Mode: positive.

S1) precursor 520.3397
520.3395, 50 "C26H51NO7P+ (precursor)" / 502.3286, 5 / 184.0731, 100 "C5H15NO4P+" / 124.9998, 13 "C2H6O4P+" / 104.1073, 81 "C5H14NO+" / 86.0969, 30 "C5H12N+" / 60.0815, 9 "C3H10N+"
ID: LPC 18:2, C26H50NO7P, [M+H]+; lysophosphatidylcholine by its class-specific fragments. Double-bond position and branching are not determined. It comes off at 194 s.

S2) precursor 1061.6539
1061.6530, 43 "C52H100N2NaO14P2+ (precursor)" / 543.3246, 5 / 542.3212, 51 / 484.2514, 7 / 483.2477, 68 / 337.2732, 5 "C19H38NaO3+" / 146.9815, 21 "C2H5NaO4P+" / 104.1073, 100 "C5H14NO+" / 86.0969, 18 "C5H12N+"
ID: Composition C52H100N2NaO14P2+; not identified further. Likely class: Glycerophospholipids. It comes off at 194 s.

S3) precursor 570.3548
570.3550, 44 "C30H53NO7P+ (precursor)" / 552.3439, 4 / 184.0731, 100 "C5H15NO4P+" / 124.9998, 14 "C2H6O4P+" / 104.1073, 80 "C5H14NO+" / 86.0969, 29 "C5H12N+" / 60.0815, 8 "C3H10N+"
ID: Lipid: LPC 22:5 (C30H52NO7P, [M+H]+). Double-bond position and branching are not determined. It comes off at 195 s.

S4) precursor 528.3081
388.2925, 7 / 387.2894, 100 "C25H39O3+" / 387.2444, 5 / 258.1096, 24 / 191.1431, 23 "C13H19O+" / 135.0804, 6 "C9H11O+" / 119.0855, 14 "C9H11+" / 111.0446, 6 "C6H7O2+" / 109.1016, 5 "C8H13+" / 105.0703, 6 "C8H9+" / 104.1073, 59 / 101.0600, 5 "C5H9O2+" / 95.0858, 20 "C7H11+" / 93.0702, 17 "C7H9+" / 92.0240, 6 / 91.0545, 21 "C7H7+" / 85.1018, 11 "C6H13+" / 81.0704, 19 "C6H9+" / 79.0548, 18 "C6H7+" / 71.0862, 16 "C5H11+" / 67.0549, 18 "C5H7+" / 57.0706, 19 "C4H9+"
ID: [M+H]+ of LPE 22:5, C27H46NO7P (rule-based lipid annotation). Double-bond position and branching are not determined. It comes off at 198 s.

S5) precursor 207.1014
207.1014, 50 "C12H15O3+ (precursor)" / 151.0751, 18 "C9H11O2+" / 133.0648, 100 "C9H9O+" / 107.0858, 35 "C8H11+" / 105.0703, 5 "C8H9+" / 84.9602, 4 / 57.0343, 8 "C3H5O+"
ID: Composition C12H15O3+; not identified further. It comes off at 203 s.

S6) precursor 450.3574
450.3574, 100 "C27H48NO4+ (precursor)" / 377.0902, 3 / 256.2993, 5 / 149.0234, 3 / 144.1018, 7 "C7H14NO2+" / 123.1167, 4 "C9H15+" / 109.1015, 9 "C8H13+" / 95.0859, 22 "C7H11+" / 85.0289, 96 "C4H5O2+" / 83.0859, 3 / 81.0704, 24 "C6H9+" / 69.0705, 6 "C5H9+" / 67.0549, 18 "C5H7+" / 60.0815, 36 "C3H10N+" / 59.0611, 5 / 55.0550, 3 / 50.0401, 4
ID: Composition C27H48NO4+; not identified further. It comes off at 209 s.

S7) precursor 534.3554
534.3554, 56 "C27H53NO7P+ (precursor)" / 198.0888, 100 "C6H17NO4P+" / 195.0363, 6 / 184.0737, 8 "C5H15NO4P+" / 139.0153, 32 "C3H8O4P+" / 116.9681, 5 / 104.1073, 39 "C5H14NO+" / 86.0969, 38 "C5H12N+" / 71.0736, 4 / 67.0548, 5 "C5H7+" / 60.0815, 8 "C3H10N+" / 59.0611, 4
ID: Likely formula C27H53NO7P ([M]+, ion C27H53NO7P+). It comes off at 209 s.
Structure candidates for C27H53NO7P [M]+, most likely first: CCCCCC=CCC=CCCCCCCCC(=O)OCC(O)COP(=O)(OC)OCC[N+](C)(C)C (in silico), p=16%; CCCCCC=CCC=CCCCCCCCC(=O)OC(CO)COP(=O)(OC)OCC[N+](C)(C)C (in silico), p=4%; not listed, p=80%

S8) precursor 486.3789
486.3797, 100 "C27H52NO6+ (precursor)" / 441.3214, 22 "C25H45O6+" / 360.2095, 4 / 359.2055, 16 / 315.1806, 21 "C16H27O6+" / 291.2323, 10 / 258.7682, 2 / 247.2056, 7 "C17H27O+" / 209.1175, 6 "C12H17O3+" / 177.1122, 6 / 165.0916, 10 "C10H13O2+" / 147.0816, 3 "C10H11O+" / 133.0859, 20 / 122.0680, 2 / 121.0648, 26 "C8H9O+" / 93.0706, 3 "C7H9+" / 89.0602, 39 / 85.1018, 9 "C6H13+" / 71.0860, 19 "C5H11+" / 59.0612, 4 / 57.0707, 9 "C4H9+" / 54.0424, 3
ID: Likely formula C27H48O6 ([M+NH4]+, ion C27H52NO6+). It comes off at 209 s.

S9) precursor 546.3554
546.3529, 39 "C28H53NO7P+ (precursor)" / 529.3730, 6 / 528.3444, 5 / 351.3221, 3 / 184.0731, 100 "C5H15NO4P+" / 133.0858, 5 / 127.0727, 4 / 124.9998, 14 "C2H6O4P+" / 121.0649, 4 / 104.1073, 68 "C5H14NO+" / 89.0602, 8 / 86.0969, 28 "C5H12N+" / 71.0862, 3 / 60.0815, 8 "C3H10N+"
ID: Lipid: LPC 20:3 (C28H52NO7P, [M+H]+). Double-bond position and branching are not determined. It comes off at 210 s.

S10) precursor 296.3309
296.3308, 100 "C20H42N+ (precursor)" / 279.2320, 3 / 256.2628, 1 / 183.1379, 1 / 146.0835, 1 / 135.1168, 1 / 125.1325, 2 "C9H17+" / 123.0242, 1 / 111.1170, 5 "C8H15+" / 97.1016, 14 "C7H13+" / 95.0860, 2 "C7H11+" / 93.0704, 1 / 92.0240, 1 / 92.0194, 1 / 85.1014, 3 "C6H13+" / 83.0860, 15 "C6H11+" / 81.0703, 3 "C6H9+" / 71.0862, 7 "C5H11+" / 69.0705, 14 "C5H9+" / 67.0546, 1 "C5H7+" / 57.0706, 5 "C4H9+" / 55.0550, 4 "C4H7+"
ID: Composition C20H42N+; not identified further. It comes off at 210 s.

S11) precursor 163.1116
163.1115, 25 "C11H15O+ (precursor)" / 135.0806, 46 "C9H11O+" / 135.0444, 3 / 133.0279, 5 / 132.0811, 6 / 130.0650, 3 / 121.9659, 11 / 108.0524, 3 / 107.0494, 100 "C7H7O+" / 92.0235, 6
ID: Composition C11H15O+; not identified further. It comes off at 213 s.

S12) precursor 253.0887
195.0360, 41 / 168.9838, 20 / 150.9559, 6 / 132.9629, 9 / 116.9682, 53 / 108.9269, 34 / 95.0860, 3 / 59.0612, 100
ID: Unknown. It comes off at 216 s.

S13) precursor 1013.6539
1013.6530, 55 "C48H100N2NaO14P2+ (precursor)" / 519.3242, 9 / 518.3212, 76 / 460.2513, 6 / 459.2476, 60 / 314.2769, 3 / 313.2732, 41 / 146.9815, 100 / 109.1014, 3 / 104.1073, 3 / 95.0859, 6 "C7H11+" / 86.0969, 34 "C5H12N+" / 85.1017, 5 "C6H13+" / 83.0861, 3 / 81.0705, 3 / 71.0862, 6 "C5H11+" / 71.0736, 4
ID: Composition C48H100N2NaO14P2+; not identified further. It comes off at 219 s.

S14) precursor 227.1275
186.0575, 5 / 184.0733, 5 / 165.0910, 13 "C10H13O2+" / 133.0858, 3 / 122.0682, 4 / 121.0649, 100 "C8H9O+" / 105.0451, 5 / 103.0546, 6 "C8H7+" / 95.0496, 12 "C6H7O+" / 93.0703, 30 "C7H9+" / 91.0548, 7 "C7H7+" / 90.9771, 4 / 89.0602, 24 "C4H9O2+" / 84.9603, 8 / 77.0391, 5 "C6H5+"
ID: Composition C12H19O4+; not identified further. Likely class: Phenol ethers. May be an in-source fragment. It comes off at 222 s.

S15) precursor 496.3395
496.3393, 53 "C24H51NO7P+ (precursor)" / 478.3287, 7 / 184.0731, 100 "C5H15NO4P+" / 124.9998, 12 "C2H6O4P+" / 104.1073, 85 "C5H14NO+" / 86.0969, 27 "C5H12N+" / 60.0815, 7 "C3H10N+"
ID: lysophosphatidylcholine; LPC 16:0; C24H50NO7P; [M+H]+. The spectrum gives chain length, not branching or attachment site. It comes off at 228 s.

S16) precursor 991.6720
991.6710, 30 "C48H101N2O14P2+ (precursor)" / 497.3424, 4 / 496.3391, 39 / 478.3287, 7 / 184.0730, 100 "C5H15NO4P+" / 124.9998, 10 "C2H6O4P+" / 104.1073, 80 "C5H14NO+" / 86.0969, 22 "C5H12N+"
ID: Composition C48H101N2O14P2+; not identified further. It comes off at 230 s.

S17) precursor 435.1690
435.1692, 28 "C19H33O7P2+ (precursor)" / 379.1065, 9 / 229.0022, 100 "C5H11O6P2+" / 215.0830, 4 / 183.0416, 62 / 165.0309, 59 "C5H10O4P+" / 159.0203, 9 "C6H8O3P+" / 147.0203, 20 "C5H8O3P+" / 135.0205, 9 "C4H8O3P+" / 124.0868, 5 / 117.0101, 58 / 83.0497, 27 "C5H7O+" / 82.9898, 17 "H4O3P+" / 71.0498, 8 "C4H7O+" / 67.0549, 4 "C5H7+" / 57.0707, 8 "C4H9+"
ID: Likely formula C19H32O7P2 ([M+H]+, ion C19H33O7P2+). Likely class: Benzene and substituted derivatives. It comes off at 231 s.
Structure candidates for C19H32O7P2 [M+H]+, most likely first: CC(C)(C)c1ccc(OP2OCC(CO)(COP(O)O)CO2)c(C(C)(C)C)c1 (in silico), p=20%; not listed, p=80%

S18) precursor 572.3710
572.3701, 46 "C30H55NO7P+ (precursor)" / 554.3603, 5 "C30H53NO6P+" / 184.0731, 100 "C5H15NO4P+" / 124.9998, 15 "C2H6O4P+" / 104.1073, 80 "C5H14NO+" / 86.0969, 34 "C5H12N+" / 60.0815, 9 "C3H10N+"
ID: LPC 22:4, C30H54NO7P, [M+H]+; lysophosphatidylcholine by its class-specific fragments. Double-bond position and branching are not determined. It comes off at 234 s.

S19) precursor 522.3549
522.3550, 48 "C26H53NO7P+ (precursor)" / 504.3444, 6 / 184.0731, 100 "C5H15NO4P+" / 124.9998, 13 "C2H6O4P+" / 104.1073, 84 "C5H14NO+" / 86.0969, 30 "C5H12N+" / 60.0815, 8 "C3H10N+"
ID: Lipid: LPC 18:1 (C26H52NO7P, [M+H]+). It comes off at 240 s.

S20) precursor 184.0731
184.0732, 100 "C5H15NO4P+ (precursor)" / 142.1226, 2 / 124.9999, 46 "C2H6O4P+" / 104.1073, 2 / 98.9845, 5 "H4O4P+" / 86.0969, 49 "C5H12N+" / 84.0813, 7 "C5H10N+" / 71.0735, 2 / 60.0815, 9 "C3H10N+"
ID: Composition C5H15NO4P+; not identified further. May be an in-source fragment. It comes off at 241 s.

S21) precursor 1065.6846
1065.6837, 44 "C52H104N2NaO14P2+ (precursor)" / 545.3399, 5 / 544.3370, 48 / 486.2672, 8 / 485.2633, 68 / 339.2888, 7 "C19H40NaO3+" / 146.9815, 17 "C2H5NaO4P+" / 104.1073, 100 "C5H14NO+" / 86.0969, 17 "C5H12N+"
ID: Composition C52H104N2NaO14P2+; not identified further. It comes off at 242 s.

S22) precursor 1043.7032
1043.7024, 35 "C52H105N2O14P2+ (precursor)" / 523.3580, 4 / 522.3550, 38 / 504.3444, 8 / 184.0731, 100 "C5H15NO4P+" / 124.9998, 10 "C2H6O4P+" / 104.1073, 79 "C5H14NO+" / 86.0969, 23 "C5H12N+"
ID: Composition C52H105N2O14P2+; not identified further. Likely class: Glycerophospholipids. It comes off at 244 s.

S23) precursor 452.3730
452.3723, 75 "C27H50NO4+ (precursor)" / 214.0819, 7 / 168.0765, 18 / 144.1019, 4 "C7H14NO2+" / 97.1016, 4 "C7H13+" / 95.0858, 3 / 85.0289, 100 "C4H5O2+" / 83.0861, 6 "C6H11+" / 81.0704, 4 "C6H9+" / 69.0705, 9 "C5H9+" / 60.0815, 13 "C3H10N+"
ID: Composition C27H50NO4+; not identified further. It comes off at 251 s.

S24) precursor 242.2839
242.2838, 100 "C16H36N+ (precursor)" / 106.0657, 4 / 92.0221, 3 / 85.1016, 16 "C6H13+" / 71.0862, 24 "C5H11+" / 57.0707, 27 "C4H9+"
ID: Composition C16H36N+; not identified further. It comes off at 251 s.

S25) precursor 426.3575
426.3565, 60 "C25H48NO4+ (precursor)" / 261.2214, 3 / 166.0861, 48 "C9H12NO2+" / 135.1167, 4 / 121.1013, 3 / 120.0809, 71 "C8H10N+" / 116.0707, 4 / 95.0857, 4 / 93.0701, 3 / 85.0289, 100 "C4H5O2+" / 81.0705, 6 "C6H9+" / 70.0657, 3 / 67.0547, 3 / 60.0815, 10 "C3H10N+"
ID: Composition C25H48NO4+; not identified further. Likely class: Fatty Acyls. It comes off at 252 s.

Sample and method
Sample origin: Homo sapiens
MS platform: Q-Exactive MS
Study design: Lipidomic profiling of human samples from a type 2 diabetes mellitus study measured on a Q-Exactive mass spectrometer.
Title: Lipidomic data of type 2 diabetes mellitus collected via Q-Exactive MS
